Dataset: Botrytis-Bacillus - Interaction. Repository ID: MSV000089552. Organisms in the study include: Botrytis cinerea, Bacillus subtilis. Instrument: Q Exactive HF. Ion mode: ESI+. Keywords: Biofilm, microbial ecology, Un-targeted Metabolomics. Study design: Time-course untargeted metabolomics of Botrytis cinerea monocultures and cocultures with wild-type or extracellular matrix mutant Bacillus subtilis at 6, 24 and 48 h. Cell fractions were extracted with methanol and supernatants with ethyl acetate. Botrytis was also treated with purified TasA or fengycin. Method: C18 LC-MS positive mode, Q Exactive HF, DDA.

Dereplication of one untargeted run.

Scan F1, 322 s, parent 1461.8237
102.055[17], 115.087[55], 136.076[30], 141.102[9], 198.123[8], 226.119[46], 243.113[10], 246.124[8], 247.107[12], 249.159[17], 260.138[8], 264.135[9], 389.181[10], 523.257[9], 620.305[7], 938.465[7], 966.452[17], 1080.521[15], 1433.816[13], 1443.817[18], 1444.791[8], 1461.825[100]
Likely formula C73H112N12O19 ([M+H]+, ion C73H113N12O19+). Estimated probability 0.91.
Peak formulas, by exact mass: m/z 1461.825 precursor; m/z 1443.817 C73H111N12O18+; m/z 264.135 C13H18N3O3+; m/z 260.138 C12H16N6O+•; m/z 249.159 C14H21N2O2+; m/z 247.107 C11H13N5O2+•; m/z 246.124 C13H16N3O2+; m/z 243.113 C14H15N2O2+; m/z 226.119 C10H16N3O3+; m/z 198.123 C9H16N3O2+; m/z 141.102 C7H13N2O+; m/z 136.076 C8H10NO+; m/z 115.087 C5H11N2O+; m/z 102.055 C4H8NO2+

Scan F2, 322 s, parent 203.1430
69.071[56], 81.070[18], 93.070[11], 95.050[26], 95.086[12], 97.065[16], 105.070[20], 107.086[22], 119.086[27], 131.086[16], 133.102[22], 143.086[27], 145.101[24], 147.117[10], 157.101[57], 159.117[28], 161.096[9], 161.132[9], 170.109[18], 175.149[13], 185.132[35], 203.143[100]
Composition C14H19O+; not identified further. Estimated probability 1.00.
Peak formulas, by exact mass: m/z 203.143 precursor; m/z 185.132 C14H17+; m/z 175.149 C13H19+; m/z 170.109 C13H14+•; m/z 161.132 C12H17+; m/z 161.096 C11H13O+; m/z 159.117 C12H15+; m/z 157.101 C12H13+; m/z 147.117 C11H15+; m/z 145.101 C11H13+; m/z 143.086 C11H11+; m/z 133.102 C10H13+; m/z 131.086 C10H11+; m/z 119.086 C9H11+; m/z 107.086 C8H11+; m/z 105.070 C8H9+; m/z 97.065 C6H9O+; m/z 95.086 C7H11+; m/z 95.050 C6H7O+; m/z 93.070 C7H9+; m/z 81.070 C6H9+; m/z 69.071 C5H9+

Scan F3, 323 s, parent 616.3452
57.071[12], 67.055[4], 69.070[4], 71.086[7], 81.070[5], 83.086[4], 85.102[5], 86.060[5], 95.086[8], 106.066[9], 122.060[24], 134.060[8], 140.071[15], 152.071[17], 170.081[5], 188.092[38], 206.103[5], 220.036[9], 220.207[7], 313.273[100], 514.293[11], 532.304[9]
Likely formula C27H54NO12P ([M+H]+, ion C27H55NO12P+). Class: Glycerophospholipids. Estimated probability 0.95.
Peak formulas, by exact mass: m/z 532.304 C26H47NO8P+; m/z 514.293 C26H45NO7P+; m/z 313.273 C19H37O3+; m/z 220.207 C15H26N+; m/z 220.036 C7H11NO5P+; m/z 206.103 C8H16NO5+; m/z 188.092 C8H14NO4+; m/z 170.081 C8H12NO3+; m/z 152.071 C8H10NO2+; m/z 140.071 C7H10NO2+; m/z 134.060 C8H8NO+; m/z 122.060 C7H8NO+; m/z 106.066 C7H8N+; m/z 95.086 C7H11+; m/z 86.060 C4H8NO+; m/z 85.102 C6H13+; m/z 81.070 C6H9+; m/z 71.086 C5H11+; m/z 69.070 C5H9+; m/z 67.055 C5H7+; m/z 57.071 C4H9+
Ranked candidates for C27H54NO12P [M+H]+: CCCCCCCCCCCCCCCC(=O)OCC(O)COP(=O)(O)OCCNCC1(O)OCC(O)C(O)C1O 24%; CCCCCCCCCCCCCCCC(=O)OC(CO)COP(=O)(O)OCCNCC1(O)OCC(O)C(O)C1O 9%; other 67%

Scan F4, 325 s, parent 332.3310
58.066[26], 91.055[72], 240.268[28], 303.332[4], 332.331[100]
Composition C23H42N+; not identified further. Class: Benzene and substituted derivatives. Estimated probability 1.00.
Peak formulas, by exact mass: m/z 332.331 precursor; m/z 240.268 C16H34N+; m/z 91.055 C7H7+; m/z 58.066 C3H8N+

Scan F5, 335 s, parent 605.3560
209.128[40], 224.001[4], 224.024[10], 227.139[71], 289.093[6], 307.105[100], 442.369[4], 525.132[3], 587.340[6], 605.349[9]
Unknown.

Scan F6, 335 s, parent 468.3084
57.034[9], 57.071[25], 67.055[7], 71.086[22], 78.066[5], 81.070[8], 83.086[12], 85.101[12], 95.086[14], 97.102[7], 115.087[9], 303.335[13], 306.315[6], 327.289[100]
Lipid: LPE 17:0 (C22H46NO7P, [M+H]+).
Peak formulas, by exact mass: m/z 327.289 C20H39O3+; m/z 306.315 C21H40N+; m/z 97.102 C7H13+; m/z 95.086 C7H11+; m/z 85.101 C6H13+; m/z 83.086 C6H11+; m/z 81.070 C6H9+; m/z 71.086 C5H11+; m/z 67.055 C5H7+; m/z 57.071 C4H9+; m/z 57.034 C3H5O+

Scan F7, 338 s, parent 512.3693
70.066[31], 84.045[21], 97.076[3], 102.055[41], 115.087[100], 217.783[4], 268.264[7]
Composition C27H50N3O6+; not identified further. Estimated probability 0.94.
Peak formulas, by exact mass: m/z 268.264 C17H34NO+; m/z 115.087 C5H11N2O+; m/z 102.055 C4H8NO2+; m/z 84.045 C4H6NO+; m/z 70.066 C4H8N+

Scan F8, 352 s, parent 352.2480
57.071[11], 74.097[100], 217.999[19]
Composition C20H34NO4+; not identified further. Estimated probability 0.92.
Peak formulas, by exact mass: m/z 74.097 C4H12N+; m/z 57.071 C4H9+

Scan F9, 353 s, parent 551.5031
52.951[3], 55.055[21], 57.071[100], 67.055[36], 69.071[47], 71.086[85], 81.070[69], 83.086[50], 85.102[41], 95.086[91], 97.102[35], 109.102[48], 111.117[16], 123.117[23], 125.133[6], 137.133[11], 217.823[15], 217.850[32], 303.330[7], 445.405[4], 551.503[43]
Composition C35H67O4+; not identified further. Estimated probability 1.00.
Peak formulas, by exact mass: m/z 551.503 precursor; m/z 137.133 C10H17+; m/z 125.133 C9H17+; m/z 123.117 C9H15+; m/z 111.117 C8H15+; m/z 109.102 C8H13+; m/z 97.102 C7H13+; m/z 95.086 C7H11+; m/z 85.102 C6H13+; m/z 83.086 C6H11+; m/z 81.070 C6H9+; m/z 71.086 C5H11+; m/z 69.071 C5H9+; m/z 67.055 C5H7+; m/z 57.071 C4H9+; m/z 55.055 C4H7+

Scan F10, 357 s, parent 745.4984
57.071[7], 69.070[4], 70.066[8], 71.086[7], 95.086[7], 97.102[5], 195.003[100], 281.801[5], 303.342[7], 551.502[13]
Likely formula C38H75O10P ([M+Na]+, ion C38H75NaO10P+). Class: Glycerophospholipids. Estimated probability 0.94.
Peak formulas, by exact mass: m/z 551.502 C33H68NaO4+; m/z 195.003 C3H9NaO6P+; m/z 97.102 C7H13+; m/z 95.086 C7H11+; m/z 71.086 C5H11+; m/z 69.070 C5H9+; m/z 57.071 C4H9+

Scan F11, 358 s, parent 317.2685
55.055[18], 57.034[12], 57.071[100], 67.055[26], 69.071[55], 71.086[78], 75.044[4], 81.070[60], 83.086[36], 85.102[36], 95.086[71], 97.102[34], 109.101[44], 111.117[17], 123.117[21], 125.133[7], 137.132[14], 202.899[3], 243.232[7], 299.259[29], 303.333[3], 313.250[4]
[M+H]+ of MG 15:0, C18H36O4. Estimated probability 0.92.
Peak formulas, by exact mass: m/z 299.259 C18H35O3+; m/z 243.232 C15H31O2+; m/z 137.132 C10H17+; m/z 125.133 C9H17+; m/z 123.117 C9H15+; m/z 111.117 C8H15+; m/z 109.101 C8H13+; m/z 97.102 C7H13+; m/z 95.086 C7H11+; m/z 85.102 C6H13+; m/z 83.086 C6H11+; m/z 81.070 C6H9+; m/z 75.044 C3H7O2+; m/z 71.086 C5H11+; m/z 69.071 C5H9+; m/z 67.055 C5H7+; m/z 57.071 C4H9+; m/z 57.034 C3H5O+; m/z 55.055 C4H7+

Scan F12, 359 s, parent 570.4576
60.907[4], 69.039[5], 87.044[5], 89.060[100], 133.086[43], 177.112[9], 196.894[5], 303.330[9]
Likely formula C29H60O9 ([M+NH4]+, ion C29H64NO9+). Class: Organooxygen compounds. Estimated probability 0.93.
Peak formulas, by exact mass: m/z 177.112 C8H17O4+; m/z 133.086 C6H13O3+; m/z 89.060 C4H9O2+; m/z 87.044 C4H7O2+
Ranked candidates for C29H60O9 [M+NH4]+: CCCCCCCCCCCC(C)OCCOCCOCCOCCOCCOCCOCCOCCO 26%; CCCCCCCCCCCCCOCCOCCOCCOCCOCCOCCOCCOCCO 14%; CCCCCCCCCCC(CC)OCCOCCOCCOCCOCCOCCOCCOCCO (in silico) 4%; CCCCCCC(CCCCCC)OCCOCCOCCOCCOCCOCCOCCOCCO (in silico) 3%; other 53%
